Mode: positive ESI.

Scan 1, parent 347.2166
69.0722 7
72.0461 1
86.0979 75
128.1070 100 C7H14NO+
132.1012 33 C6H14NO2+
144.0791 3
145.0848 2
156.1012 23 C8H14NO2+
174.1116 39 C8H16NO3+
Annotation?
Composition C16H31N2O6+; not identified further. Retention time: 433 s.
Ranked candidates for C8H15NO3 [2M+H]+: N-acetyl-l-leucine, CC(=O)NC(CC(C)C)C(=O)O: 0.30; N-Acetyl-allo-isoleucine, CCC(C)C(NC(C)=O)C(=O)O: 0.05; N-acetyl-d-norleucine, CCCCC(NC(C)=O)C(=O)O: 0.04; other: 0.61

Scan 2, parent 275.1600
55.0571 2
56.0518 11
69.0705 14 C5H9+
72.0502 5
72.0837 8
77.0380 3
79.0540 3
84.9590 3
86.0972 75 C5H12N+
90.0573 4
98.0960 4
102.0530 10
130.0659 7 C9H8N+
144.0451 1
157.0795 11
158.0606 9 C10H8NO+
158.1173 100 C8H16NO2+
170.0643 5
170.0915 1
187.0818 10
187.0935 7
190.0559 1
202.0494 6
233.0914 4
Best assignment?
Ion C12H23N2O5+, likely [M+H]+ of C12H22N2O5; structure open. Retention time: 441 s.
Ranked candidates for C12H22N2O5 [M+H]+: CCC(C)C(NC(=O)C(C)O)C(=O)NC(C)C(=O)O (in silico): 0.13; other: 0.87

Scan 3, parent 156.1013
55.0557 2
56.0522 12
56.9656 4
57.0602 6
58.0687 2
67.0547 3
69.0718 34
72.9396 3
86.0577 4
86.0968 100 C5H12N+
113.9574 2
127.0520 3
128.1096 13
Best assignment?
Composition C8H14NO2+; not identified further. Another ion of the same compound would help confirm this. Retention time: 431 s.

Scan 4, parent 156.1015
55.9351 1
56.0528 28
56.9684 4
57.0608 19
67.0526 1
69.0709 49 C5H9+
70.0677 2
72.9392 9
84.0816 7 C5H10N+
86.0956 100 C5H12N+
113.9632 3
154.0830 3
Annotation?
Composition C8H14NO2+; not identified further. Retention time: 436 s.
Ranked candidates: 4-[(2S)-butan-2-yl]-2-methyl-4H-1,3-oxazol-5-one, CCC(C)C1N=C(C)OC1=O as [M+H]+: 0.14; N-Acetyl-allo-isoleucine, CCC(C)C(NC(C)=O)C(=O)O as [M+H-H2O]+: 0.09; CCC1(CC)N=C(C)OC1=O as [M+H]+ (in silico): 0.03; other: 0.74

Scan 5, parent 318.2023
55.0568 23
56.0569 4
57.0607 7
60.0465 28
69.0713 2
72.0829 98
86.0986 37
87.0547 2
111.0912 3
114.0906 2
128.1114 3
132.1022 59 C6H14NO2+
133.0981 2
138.0883 1
141.1040 5
159.1126 44 C7H15N2O2+
160.0771 2
169.0906 2
173.1297 46 C8H17N2O2+
183.1106 6
183.1173 3
187.1073 35 C8H15N2O3+
188.1211 2
201.1250 17 C9H17N2O3+
205.1199 2
212.0727 2
213.0753 5
219.1334 100 C9H19N2O4+
229.1197 4
256.1030 3
272.0842 5
272.1311 3
272.1488 3
272.1789 9
300.0926 6
300.1922 6 C14H26N3O4+
Best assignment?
Ion C14H28N3O5+, likely [M+H]+ of C14H27N3O5; structure open. Retention time: 443 s.
Ranked candidates for C14H27N3O5 [M+H]+: Val-Ser-Leu, CC(C)CC(NC(=O)C(CO)NC(=O)C(N)C(C)C)C(=O)O: 0.30; Val-Ser-Ile, CCC(C)C(NC(=O)C(CO)NC(=O)C(N)C(C)C)C(=O)O: 0.09; other: 0.61

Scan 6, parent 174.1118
53.0049 1
55.0572 2
56.0523 12
57.0599 15
58.0668 5
60.0454 4
69.0707 64 C5H9+
70.0662 2
71.0757 1
86.0956 100 C5H12N+
92.0577 1
116.0565 2
128.0543 1
128.1046 12
129.0488 1
132.0994 8
143.0682 1
144.0773 4
145.0830 9
What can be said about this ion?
Composition C8H16NO3+; not identified further. Another ion of the same compound would help confirm this. Retention time: 434 s.

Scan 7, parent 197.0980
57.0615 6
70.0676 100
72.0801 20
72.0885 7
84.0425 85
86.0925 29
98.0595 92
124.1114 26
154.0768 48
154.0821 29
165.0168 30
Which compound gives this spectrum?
No confident match or formula. Retention time: 436 s.

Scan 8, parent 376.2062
72.0454 21 C3H6NO+
72.0823 4
84.0427 3
86.0965 36 C5H12N+
97.9940 4
105.0694 17 C8H9+
117.0581 2
117.0697 8 C9H9+
118.0497 46 C4H8NO3+
120.0831 4
130.0856 2
134.0493 5
145.0596 10 C5H9N2O3+
151.0750 1
168.0939 6
186.1205 12
190.0875 5 C11H12NO2+
196.0866 3
197.1314 3
213.1195 2
214.0899 3
214.1054 5
226.1152 5
226.1267 7
231.1333 100 C10H19N2O4+
233.1294 7 C13H17N2O2+
244.1250 3
244.1413 7
259.1313 12
263.0478 2
264.0742 5
330.1170 14
330.1427 2
358.1447 38
Which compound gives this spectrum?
Ion C16H30N3O7+, likely [M+H]+ of C16H29N3O7; structure open. Retention time: 437 s.
Ranked candidates for C16H29N3O7 [M+H]+: CCC(C)C(NC(=O)C(N)CC(O)C(=O)O)C(=O)NC(C(=O)O)C(C)C (in silico): 0.07; CC(C)CC(NC(=O)C(N)CC(O)C(=O)O)C(=O)NC(C(=O)O)C(C)C (in silico): 0.04; other: 0.89

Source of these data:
Source given for the study: vinegar
Mass spectrometer: Agilent 5977B,  TripleTOF5600
Material: commercial vinegar
Title: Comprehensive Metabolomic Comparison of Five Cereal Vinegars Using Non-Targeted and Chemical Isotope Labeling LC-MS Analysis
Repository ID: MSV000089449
